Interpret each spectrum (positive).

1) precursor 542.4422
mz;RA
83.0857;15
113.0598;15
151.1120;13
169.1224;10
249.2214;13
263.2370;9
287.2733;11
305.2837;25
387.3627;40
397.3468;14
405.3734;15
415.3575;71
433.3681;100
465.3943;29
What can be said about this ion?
Ion C31H60NO6+, likely [M+NH4]+ of C31H56O6; structure open. Likely class: Fatty Acyls. (p = 0.97). Observed at 708 s.
Peaks: 83.0857: C6H11+; 113.0598: C6H9O2+; 169.1224: C10H17O2+; 249.2214: C17H29O+; 263.2370: C18H31O+; 287.2733: C21H35+; 305.2837: C21H37O+; 397.3468: C28H45O+; 405.3734: C27H49O2+; 415.3575: C28H47O2+; 433.3681: C28H49O3+; 465.3943: C29H53O4+ (loss of C2H7NO2)

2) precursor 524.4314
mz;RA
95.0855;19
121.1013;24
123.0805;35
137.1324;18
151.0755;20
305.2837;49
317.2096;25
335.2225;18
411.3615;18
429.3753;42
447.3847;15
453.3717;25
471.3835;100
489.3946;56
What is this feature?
Ion C31H58NO5+, likely [M+NH4]+ of C31H54O5; structure open. (p = 0.95). Observed at 701 s.
Peaks: 95.0855: C7H11+; 123.0805: C8H11O+; 137.1324: C10H17+; 151.0755: C9H11O2+; 305.2837: C21H37O+; 411.3615: C29H47O+; 447.3847: C29H51O3+ (loss of C2H7NO2); 453.3717: C31H49O2+ (loss of H9NO3); 471.3835: C31H51O3+ (loss of 2 H2O + NH3); 489.3946: C31H53O4+ (loss of H2O + NH3)

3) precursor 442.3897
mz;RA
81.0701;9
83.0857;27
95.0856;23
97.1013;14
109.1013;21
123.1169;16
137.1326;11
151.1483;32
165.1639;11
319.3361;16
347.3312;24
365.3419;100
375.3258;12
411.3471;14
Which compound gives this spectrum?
Composition C26H52NO4+; not identified further. (p = 1.00). Observed at 700 s.
Peaks: 81.0701: C6H9+; 83.0857: C6H11+; 95.0856: C7H11+; 97.1013: C7H13+; 109.1013: C8H13+; 137.1326: C10H17+; 151.1483: C11H19+; 165.1639: C12H21+; 319.3361: C23H43+; 347.3312: C24H43O+ (loss of C2H9NO3); 365.3419: C24H45O2+ (loss of C2H7NO2); 375.3258: C25H43O2+ (loss of CH9NO2); 411.3471: C25H47O4+ (loss of CH5N)

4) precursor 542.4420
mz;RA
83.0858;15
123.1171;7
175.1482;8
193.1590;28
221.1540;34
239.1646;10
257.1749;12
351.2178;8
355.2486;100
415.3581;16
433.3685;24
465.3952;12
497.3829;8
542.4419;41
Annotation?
Tentative composition C31H60NO6+. (p = 0.77). Observed at 689 s.
Peaks: 83.0858: C6H11+; 175.1482: C13H19+; 193.1590: C13H21O+; 221.1540: C14H21O2+; 239.1646: C14H23O3+; 257.1749: C14H25O4+; 355.2486: C20H35O5+; 415.3581: C28H47O2+; 433.3685: C28H49O3+; 465.3952: C29H53O4+ (loss of C2H7NO2); 497.3829: C29H53O6+ (loss of C2H7N); 542.4419: precursor

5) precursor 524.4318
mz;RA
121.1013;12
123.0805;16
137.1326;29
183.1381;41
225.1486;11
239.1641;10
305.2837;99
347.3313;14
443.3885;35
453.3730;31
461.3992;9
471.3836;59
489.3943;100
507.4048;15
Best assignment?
Ion C31H58NO5+, likely [M+NH4]+ of C31H54O5; structure open. (p = 0.95). Observed at 688 s.
Peaks: 123.0805: C8H11O+; 137.1326: C10H17+; 183.1381: C11H19O2+; 225.1486: C13H21O3+; 239.1641: C14H23O3+; 305.2837: C21H37O+; 347.3313: C24H43O+; 443.3885: C30H51O2+ (loss of CH7NO3); 453.3730: C31H49O2+ (loss of H9NO3); 461.3992: C30H53O3+ (loss of CH5NO2); 471.3836: C31H51O3+ (loss of 2 H2O + NH3); 489.3943: C31H53O4+ (loss of H2O + NH3); 507.4048: C31H55O5+ (loss of NH3)

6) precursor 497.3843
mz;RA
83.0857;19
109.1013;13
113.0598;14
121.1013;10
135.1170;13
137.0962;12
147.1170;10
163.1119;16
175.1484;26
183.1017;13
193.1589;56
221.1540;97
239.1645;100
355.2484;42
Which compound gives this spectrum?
Composition C29H53O6+; not identified further. Another ion of the same compound would help confirm this. (p = 0.91). Observed at 699 s.
Peaks: 83.0857: C6H11+; 109.1013: C8H13+; 113.0598: C6H9O2+; 137.0962: C9H13O+; 147.1170: C11H15+; 163.1119: C11H15O+; 175.1484: C13H19+; 183.1017: C10H15O3+; 193.1589: C13H21O+; 221.1540: C14H21O2+; 239.1645: C14H23O3+; 355.2484: C20H35O5+

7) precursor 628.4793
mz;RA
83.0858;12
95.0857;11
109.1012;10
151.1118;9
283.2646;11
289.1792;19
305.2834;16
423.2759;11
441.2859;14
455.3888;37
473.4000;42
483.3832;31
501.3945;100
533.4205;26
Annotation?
Ion C35H66NO8+, likely [M+NH4]+ of C35H62O8; structure open. (p = 0.95). Observed at 683 s.
Peaks: 83.0858: C6H11+; 95.0857: C7H11+; 109.1012: C8H13+; 283.2646: C18H35O2+; 289.1792: C18H25O3+; 305.2834: C21H37O+; 441.2859: C24H41O7+; 483.3832: C32H51O3+; 501.3945: C32H53O4+; 533.4205: C33H57O5+ (loss of C2H9NO3)

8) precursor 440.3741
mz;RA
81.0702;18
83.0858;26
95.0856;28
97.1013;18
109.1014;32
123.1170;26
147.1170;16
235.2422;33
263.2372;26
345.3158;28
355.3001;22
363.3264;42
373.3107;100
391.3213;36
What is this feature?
Composition C26H50NO4+; not identified further. (p = 0.98). Observed at 698 s.
Peaks: 81.0702: C6H9+; 83.0858: C6H11+; 95.0856: C7H11+; 97.1013: C7H13+; 109.1014: C8H13+; 147.1170: C11H15+; 235.2422: C17H31+; 263.2372: C18H31O+; 345.3158: C24H41O+ (loss of C2H9NO3); 355.3001: C25H39O+ (loss of CH11NO3); 363.3264: C24H43O2+ (loss of C2H7NO2); 373.3107: C25H41O2+ (loss of CH9NO2); 391.3213: C25H43O3+ (loss of CH7NO)

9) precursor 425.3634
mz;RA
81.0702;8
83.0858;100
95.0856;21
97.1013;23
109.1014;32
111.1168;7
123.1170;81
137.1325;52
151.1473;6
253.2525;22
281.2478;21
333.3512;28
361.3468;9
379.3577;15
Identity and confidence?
Ion C26H49O4+, likely [M+H]+ of C26H48O4; structure open. (p = 0.89). Observed at 693 s.
Peaks: 81.0702: C6H9+; 83.0858: C6H11+; 95.0856: C7H11+; 97.1013: C7H13+; 109.1014: C8H13+; 111.1168: C8H15+; 137.1325: C10H17+; 151.1473: C11H19+; 253.2525: C17H33O+; 281.2478: C18H33O2+; 333.3512: C24H45+ (loss of C2H4O4); 361.3468: C25H45O+ (loss of CH2O2 + H2O); 379.3577: C25H47O2+ (loss of CH2O2)

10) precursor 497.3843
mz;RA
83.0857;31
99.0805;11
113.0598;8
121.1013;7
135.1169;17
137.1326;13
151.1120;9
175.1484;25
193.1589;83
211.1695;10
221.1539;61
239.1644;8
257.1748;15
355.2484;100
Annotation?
Tentative composition C29H53O6+. Another ion of the same compound would help confirm this. (p = 0.79). Observed at 690 s.
Peaks: 83.0857: C6H11+; 99.0805: C6H11O+; 113.0598: C6H9O2+; 137.1326: C10H17+; 175.1484: C13H19+; 193.1589: C13H21O+; 211.1695: C13H23O2+; 221.1539: C14H21O2+; 239.1644: C14H23O3+; 257.1748: C14H25O4+; 355.2484: C20H35O5+

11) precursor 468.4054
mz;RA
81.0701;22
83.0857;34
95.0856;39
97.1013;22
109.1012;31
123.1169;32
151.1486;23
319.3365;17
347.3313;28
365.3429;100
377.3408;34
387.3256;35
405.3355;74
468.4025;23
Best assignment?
Composition C28H54NO4+; not identified further. (p = 0.98). Observed at 701 s.
Peaks: 81.0701: C6H9+; 83.0857: C6H11+; 95.0856: C7H11+; 97.1013: C7H13+; 109.1012: C8H13+; 151.1486: C11H19+; 319.3365: C23H43+; 347.3313: C24H43O+; 365.3429: C24H45O2+; 377.3408: C25H45O2+ (loss of C3H9NO2); 387.3256: C26H43O2+ (loss of C2H11NO2); 405.3355: C26H45O3+ (loss of C2H9NO); 468.4025: precursor

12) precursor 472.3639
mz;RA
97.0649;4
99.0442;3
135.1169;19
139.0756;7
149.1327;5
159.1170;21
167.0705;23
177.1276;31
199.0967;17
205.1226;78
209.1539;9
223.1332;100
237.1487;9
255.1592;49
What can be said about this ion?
Ion C26H50NO6+, likely [M+NH4]+ of C26H46O6; structure open. (p = 0.98). Observed at 684 s.
Peaks: 97.0649: C6H9O+; 139.0756: C8H11O2+; 149.1327: C11H17+; 159.1170: C12H15+; 167.0705: C9H11O3+; 177.1276: C12H17O+; 199.0967: C10H15O4+; 205.1226: C13H17O2+; 209.1539: C13H21O2+; 223.1332: C13H19O3+; 237.1487: C14H21O3+; 255.1592: C14H23O4+

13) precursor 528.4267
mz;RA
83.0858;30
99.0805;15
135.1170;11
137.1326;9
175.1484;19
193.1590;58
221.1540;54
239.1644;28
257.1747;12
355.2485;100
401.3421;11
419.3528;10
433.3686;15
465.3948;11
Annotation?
Ion C30H58NO6+, likely [M+NH4]+ of C30H54O6; structure open. (p = 0.86). Observed at 697 s.
Peaks: 83.0858: C6H11+; 99.0805: C6H11O+; 137.1326: C10H17+; 175.1484: C13H19+; 193.1590: C13H21O+; 221.1540: C14H21O2+; 239.1644: C14H23O3+; 257.1747: C14H25O4+; 355.2485: C20H35O5+; 401.3421: C27H45O2+; 419.3528: C27H47O3+; 433.3686: C28H49O3+ (loss of C2H9NO3); 465.3948: C29H53O4+ (loss of CH5NO2)

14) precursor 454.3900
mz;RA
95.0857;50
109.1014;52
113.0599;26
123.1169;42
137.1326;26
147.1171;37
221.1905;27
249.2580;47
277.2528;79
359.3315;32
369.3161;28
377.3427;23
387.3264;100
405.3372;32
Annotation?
Composition C27H52NO4+; not identified further. (p = 1.00). Observed at 709 s.
Peaks: 95.0857: C7H11+; 109.1014: C8H13+; 113.0599: C6H9O2+; 137.1326: C10H17+; 147.1171: C11H15+; 221.1905: C15H25O+; 249.2580: C18H33+; 277.2528: C19H33O+; 359.3315: C25H43O+ (loss of C2H9NO3); 369.3161: C26H41O+ (loss of CH11NO3); 377.3427: C25H45O2+ (loss of C2H7NO2); 387.3264: C26H43O2+ (loss of CH9NO2); 405.3372: C26H45O3+ (loss of CH7NO)

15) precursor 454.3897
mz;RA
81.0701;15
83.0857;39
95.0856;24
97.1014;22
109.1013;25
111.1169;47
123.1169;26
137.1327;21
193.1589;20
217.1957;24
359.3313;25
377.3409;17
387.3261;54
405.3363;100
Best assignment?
Composition C27H52NO4+; not identified further. (p = 1.00). Observed at 695 s.
Peaks: 81.0701: C6H9+; 83.0857: C6H11+; 95.0856: C7H11+; 97.1014: C7H13+; 109.1013: C8H13+; 111.1169: C8H15+; 137.1327: C10H17+; 193.1589: C13H21O+; 217.1957: C16H25+; 359.3313: C25H43O+ (loss of C2H9NO3); 377.3409: C25H45O2+ (loss of C2H7NO2); 387.3261: C26H43O2+ (loss of CH9NO2); 405.3363: C26H45O3+ (loss of CH7NO)

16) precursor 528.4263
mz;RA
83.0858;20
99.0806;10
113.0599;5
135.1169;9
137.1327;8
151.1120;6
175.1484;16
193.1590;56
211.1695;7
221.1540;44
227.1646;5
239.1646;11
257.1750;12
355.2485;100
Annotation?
Ion C30H58NO6+, likely [M+NH4]+ of C30H54O6; structure open. (p = 0.86). Observed at 703 s.
Peaks: 83.0858: C6H11+; 99.0806: C6H11O+; 113.0599: C6H9O2+; 137.1327: C10H17+; 175.1484: C13H19+; 193.1590: C13H21O+; 211.1695: C13H23O2+; 221.1540: C14H21O2+; 227.1646: C13H23O3+; 239.1646: C14H23O3+; 257.1750: C14H25O4+; 355.2485: C20H35O5+

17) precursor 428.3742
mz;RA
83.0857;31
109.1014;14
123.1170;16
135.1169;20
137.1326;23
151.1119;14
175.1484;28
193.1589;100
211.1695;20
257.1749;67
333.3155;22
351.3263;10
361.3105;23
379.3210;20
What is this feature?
Composition C25H50NO4+; not identified further. (p = 1.00). Observed at 697 s.
Peaks: 83.0857: C6H11+; 109.1014: C8H13+; 137.1326: C10H17+; 175.1484: C13H19+; 193.1589: C13H21O+; 211.1695: C13H23O2+; 257.1749: C14H25O4+; 333.3155: C23H41O+ (loss of C2H9NO3); 351.3263: C23H43O2+ (loss of C2H7NO2); 361.3105: C24H41O2+ (loss of CH9NO2); 379.3210: C24H43O3+ (loss of CH7NO)

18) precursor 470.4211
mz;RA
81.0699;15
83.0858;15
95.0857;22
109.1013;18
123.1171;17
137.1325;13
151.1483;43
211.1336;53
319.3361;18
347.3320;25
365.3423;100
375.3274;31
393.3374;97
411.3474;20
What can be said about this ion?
Composition C28H56NO4+; not identified further. Likely class: Fatty Acyls. (p = 0.97). Observed at 707 s.
Peaks: 81.0699: C6H9+; 83.0858: C6H11+; 95.0857: C7H11+; 109.1013: C8H13+; 137.1325: C10H17+; 151.1483: C11H19+; 211.1336: C12H19O3+; 319.3361: C23H43+; 365.3423: C24H45O2+; 375.3274: C25H43O2+ (loss of C3H13NO2); 393.3374: C25H45O3+ (loss of C3H11NO); 411.3474: C25H47O4+ (loss of C3H9N)

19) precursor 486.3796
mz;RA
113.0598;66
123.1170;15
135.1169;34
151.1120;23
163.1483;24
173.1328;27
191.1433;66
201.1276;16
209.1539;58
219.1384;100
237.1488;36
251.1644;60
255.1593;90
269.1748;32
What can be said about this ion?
Ion C27H52NO6+, likely [M+NH4]+ of C27H48O6; structure open. (p = 0.91). Observed at 687 s.
Peaks: 113.0598: C6H9O2+; 163.1483: C12H19+; 173.1328: C13H17+; 191.1433: C13H19O+; 201.1276: C14H17O+; 209.1539: C13H21O2+; 219.1384: C14H19O2+; 237.1488: C14H21O3+; 251.1644: C15H23O3+; 255.1593: C14H23O4+; 269.1748: C15H25O4+

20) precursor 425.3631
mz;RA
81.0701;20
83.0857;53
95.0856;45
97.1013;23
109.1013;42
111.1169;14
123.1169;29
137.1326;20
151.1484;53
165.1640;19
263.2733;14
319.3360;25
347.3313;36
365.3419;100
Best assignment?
Composition C26H49O4+; not identified further. (p = 0.99). Observed at 700 s.
Peaks: 81.0701: C6H9+; 83.0857: C6H11+; 95.0856: C7H11+; 97.1013: C7H13+; 109.1013: C8H13+; 111.1169: C8H15+; 137.1326: C10H17+; 151.1484: C11H19+; 165.1640: C12H21+; 263.2733: C19H35+; 319.3360: C23H43+; 347.3313: C24H43O+ (loss of C2H6O3); 365.3419: C24H45O2+ (loss of C2H4O2)

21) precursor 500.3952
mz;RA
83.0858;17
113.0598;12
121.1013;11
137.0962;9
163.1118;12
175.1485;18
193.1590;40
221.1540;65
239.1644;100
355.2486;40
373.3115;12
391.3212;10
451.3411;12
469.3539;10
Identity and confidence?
Ion C28H54NO6+, likely [M+NH4]+ of C28H50O6; structure open. (p = 0.98). Observed at 686 s.
Peaks: 83.0858: C6H11+; 113.0598: C6H9O2+; 137.0962: C9H13O+; 163.1118: C11H15O+; 175.1485: C13H19+; 193.1590: C13H21O+; 221.1540: C14H21O2+; 239.1644: C14H23O3+; 355.2486: C20H35O5+; 373.3115: C25H41O2+; 391.3212: C25H43O3+; 451.3411: C27H47O5+ (loss of CH7NO); 469.3539: C27H49O6+ (loss of CH5N)

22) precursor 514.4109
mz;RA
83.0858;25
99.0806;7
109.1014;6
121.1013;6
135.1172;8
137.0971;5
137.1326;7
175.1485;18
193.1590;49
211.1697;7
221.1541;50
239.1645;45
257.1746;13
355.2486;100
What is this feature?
Ion C29H56NO6+, likely [M+NH4]+ of C29H52O6; structure open. (p = 0.89). Observed at 694 s.
Peaks: 83.0858: C6H11+; 99.0806: C6H11O+; 109.1014: C8H13+; 137.0971: C9H13O+; 137.1326: C10H17+; 175.1485: C13H19+; 193.1590: C13H21O+; 211.1697: C13H23O2+; 221.1541: C14H21O2+; 239.1645: C14H23O3+; 257.1746: C14H25O4+; 355.2486: C20H35O5+

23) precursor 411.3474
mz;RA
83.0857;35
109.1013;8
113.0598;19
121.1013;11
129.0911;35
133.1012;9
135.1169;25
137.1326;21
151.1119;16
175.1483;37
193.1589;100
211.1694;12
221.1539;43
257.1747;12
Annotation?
Composition C25H47O4+; not identified further. (p = 0.97). Observed at 703 s.
Peaks: 83.0857: C6H11+; 109.1013: C8H13+; 113.0598: C6H9O2+; 129.0911: C7H13O2+; 133.1012: C10H13+; 137.1326: C10H17+; 175.1483: C13H19+; 193.1589: C13H21O+; 211.1694: C13H23O2+; 221.1539: C14H21O2+; 257.1747: C14H25O4+

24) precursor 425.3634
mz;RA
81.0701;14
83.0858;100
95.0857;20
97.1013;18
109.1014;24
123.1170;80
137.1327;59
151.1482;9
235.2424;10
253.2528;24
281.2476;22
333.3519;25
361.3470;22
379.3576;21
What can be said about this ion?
Composition C26H49O4+; not identified further. (p = 1.00). Observed at 686 s.
Peaks: 81.0701: C6H9+; 83.0858: C6H11+; 95.0857: C7H11+; 97.1013: C7H13+; 109.1014: C8H13+; 137.1327: C10H17+; 151.1482: C11H19+; 235.2424: C17H31+; 253.2528: C17H33O+; 281.2476: C18H33O2+; 333.3519: C24H45+ (loss of C2H4O4); 361.3470: C25H45O+ (loss of CH2O2 + H2O); 379.3576: C25H47O2+ (loss of CH2O2)

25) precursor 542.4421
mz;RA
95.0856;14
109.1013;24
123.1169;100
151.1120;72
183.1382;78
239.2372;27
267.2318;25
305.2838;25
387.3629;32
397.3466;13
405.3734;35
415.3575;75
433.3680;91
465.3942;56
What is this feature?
Ion C31H60NO6+, likely [M+NH4]+ of C31H56O6; structure open. Likely class: Fatty Acyls. (p = 0.99). Observed at 683 s.
Peaks: 95.0856: C7H11+; 109.1013: C8H13+; 183.1382: C11H19O2+; 239.2372: C16H31O+; 267.2318: C17H31O2+; 305.2838: C21H37O+; 397.3466: C28H45O+; 405.3734: C27H49O2+; 415.3575: C28H47O2+; 433.3680: C28H49O3+; 465.3942: C29H53O4+ (loss of C2H7NO2)

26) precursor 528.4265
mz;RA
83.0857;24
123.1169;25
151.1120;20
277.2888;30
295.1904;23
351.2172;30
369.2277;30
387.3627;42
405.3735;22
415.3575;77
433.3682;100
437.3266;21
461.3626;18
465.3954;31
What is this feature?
Ion C30H58NO6+, likely [M+NH4]+ of C30H54O6; structure open. Likely class: Fatty Acyls. (p = 0.96). Observed at 685 s.
Peaks: 83.0857: C6H11+; 277.2888: C20H37+; 387.3627: C27H47O+; 405.3735: C27H49O2+; 415.3575: C28H47O2+; 433.3682: C28H49O3+ (loss of C2H9NO3); 461.3626: C29H49O4+ (loss of CH9NO2); 465.3954: C29H53O4+ (loss of CH5NO2)

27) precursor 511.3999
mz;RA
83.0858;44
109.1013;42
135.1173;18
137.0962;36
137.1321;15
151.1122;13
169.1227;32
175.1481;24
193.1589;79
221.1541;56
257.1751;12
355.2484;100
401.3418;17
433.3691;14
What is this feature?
Tentative composition C30H55O6+. (p = 0.73). Observed at 705 s.
Possible structures for C30H54O6 [M+H]+ (probability): 0.07 CC(C)=CCCC(C)(O)C1CCC(C)(C(O)CCC(O)C2(C)CCC(C(C)(O)CCC=C(C)C)O2)O1; 0.03 ekeberin D4, CC(=CCCC=C(C)CCC(O)C1(C)CCC(C(C)(C)O)O1)CCC(O)C1(C)CCC(C(C)(C)O)O1; 0.90 none of these
Peaks: 83.0858: C6H11+; 109.1013: C8H13+; 137.0962: C9H13O+; 137.1321: C10H17+; 169.1227: C10H17O2+; 175.1481: C13H19+; 193.1589: C13H21O+; 221.1541: C14H21O2+; 257.1751: C14H25O4+; 355.2484: C20H35O5+; 401.3418: C27H45O2+; 433.3691: C28H49O3+ (loss of C2H6O3)

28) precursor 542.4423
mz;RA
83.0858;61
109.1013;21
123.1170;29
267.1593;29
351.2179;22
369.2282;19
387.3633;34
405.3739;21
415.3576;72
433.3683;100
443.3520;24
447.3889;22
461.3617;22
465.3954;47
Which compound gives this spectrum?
Ion C31H60NO6+, likely [M+NH4]+ of C31H56O6; structure open. Likely class: Fatty Acyls. (p = 0.95). Observed at 696 s.
Peaks: 83.0858: C6H11+; 109.1013: C8H13+; 267.1593: C15H23O4+; 405.3739: C27H49O2+; 415.3576: C28H47O2+; 433.3683: C28H49O3+; 443.3520: C29H47O3+ (loss of C2H13NO3); 461.3617: C29H49O4+ (loss of C2H11NO2); 465.3954: C29H53O4+ (loss of C2H7NO2)

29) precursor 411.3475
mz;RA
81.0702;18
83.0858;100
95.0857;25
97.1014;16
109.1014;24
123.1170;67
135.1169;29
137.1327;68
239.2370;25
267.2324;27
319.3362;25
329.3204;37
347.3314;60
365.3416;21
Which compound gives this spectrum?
Ion C25H47O4+, likely [M+H]+ of C25H46O4; structure open. (p = 0.90). Observed at 683 s.
Peaks: 81.0702: C6H9+; 83.0858: C6H11+; 95.0857: C7H11+; 97.1014: C7H13+; 109.1014: C8H13+; 137.1327: C10H17+; 239.2370: C16H31O+; 267.2324: C17H31O2+; 319.3362: C23H43+ (loss of C2H4O4); 329.3204: C24H41+ (loss of CH6O4); 347.3314: C24H43O+ (loss of CH2O2 + H2O); 365.3416: C24H45O2+ (loss of CH2O2)

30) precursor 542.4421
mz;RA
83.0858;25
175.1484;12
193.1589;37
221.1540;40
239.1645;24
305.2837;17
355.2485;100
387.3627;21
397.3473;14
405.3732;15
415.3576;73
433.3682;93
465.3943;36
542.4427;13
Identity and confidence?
Ion C31H60NO6+, likely [M+NH4]+ of C31H56O6; structure open. Likely class: Fatty Acyls. (p = 0.94). Observed at 702 s.
Peaks: 83.0858: C6H11+; 175.1484: C13H19+; 193.1589: C13H21O+; 221.1540: C14H21O2+; 239.1645: C14H23O3+; 305.2837: C21H37O+; 355.2485: C20H35O5+; 397.3473: C28H45O+; 405.3732: C27H49O2+; 415.3576: C28H47O2+; 433.3682: C28H49O3+; 465.3943: C29H53O4+ (loss of C2H7NO2); 542.4427: precursor

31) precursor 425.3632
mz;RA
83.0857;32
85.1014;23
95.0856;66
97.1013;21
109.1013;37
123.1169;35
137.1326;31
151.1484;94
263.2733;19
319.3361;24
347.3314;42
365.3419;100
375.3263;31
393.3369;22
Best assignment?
Ion C26H49O4+, likely [M+H]+ of C26H48O4; structure open. (p = 0.95). Observed at 706 s.
Peaks: 83.0857: C6H11+; 85.1014: C6H13+; 95.0856: C7H11+; 97.1013: C7H13+; 109.1013: C8H13+; 137.1326: C10H17+; 151.1484: C11H19+; 263.2733: C19H35+; 319.3361: C23H43+; 347.3314: C24H43O+ (loss of C2H6O3); 365.3419: C24H45O2+ (loss of C2H4O2); 375.3263: C25H43O2+ (loss of CH6O2); 393.3369: C25H45O3+ (loss of CH4O)

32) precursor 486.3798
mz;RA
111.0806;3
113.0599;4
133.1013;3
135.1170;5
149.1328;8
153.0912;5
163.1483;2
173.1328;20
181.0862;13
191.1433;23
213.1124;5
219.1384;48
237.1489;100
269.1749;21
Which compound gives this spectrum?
Ion C27H52NO6+, likely [M+NH4]+ of C27H48O6; structure open. (p = 0.99). Observed at 693 s.
Peaks: 149.1328: C11H17+; 153.0912: C9H13O2+; 173.1328: C13H17+; 181.0862: C10H13O3+; 191.1433: C13H19O+; 213.1124: C11H17O4+; 219.1384: C14H19O2+; 237.1489: C14H21O3+; 269.1749: C15H25O4+

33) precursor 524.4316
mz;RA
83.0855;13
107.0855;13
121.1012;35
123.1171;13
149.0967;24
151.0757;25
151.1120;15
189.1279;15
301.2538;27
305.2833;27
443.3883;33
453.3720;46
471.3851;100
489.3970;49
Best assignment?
Ion C31H58NO5+, likely [M+NH4]+ of C31H54O5; structure open. (p = 0.98). Observed at 694 s.
Peaks: 83.0855: C6H11+; 107.0855: C8H11+; 149.0967: C10H13O+; 151.0757: C9H11O2+; 189.1279: C13H17O+; 305.2833: C21H37O+; 443.3883: C30H51O2+ (loss of CH7NO3); 453.3720: C31H49O2+ (loss of H9NO3); 471.3851: C31H51O3+ (loss of 2 H2O + NH3)

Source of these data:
Source given for the study: environmental samples
Mass spectrometer: Q Exactive
Material: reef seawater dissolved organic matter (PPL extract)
Extract: solid-phase extraction (PPL)
Setting: coral reef, Moorea
Dataset: Environmental Metabolomics from coral reef DOM from Moorea
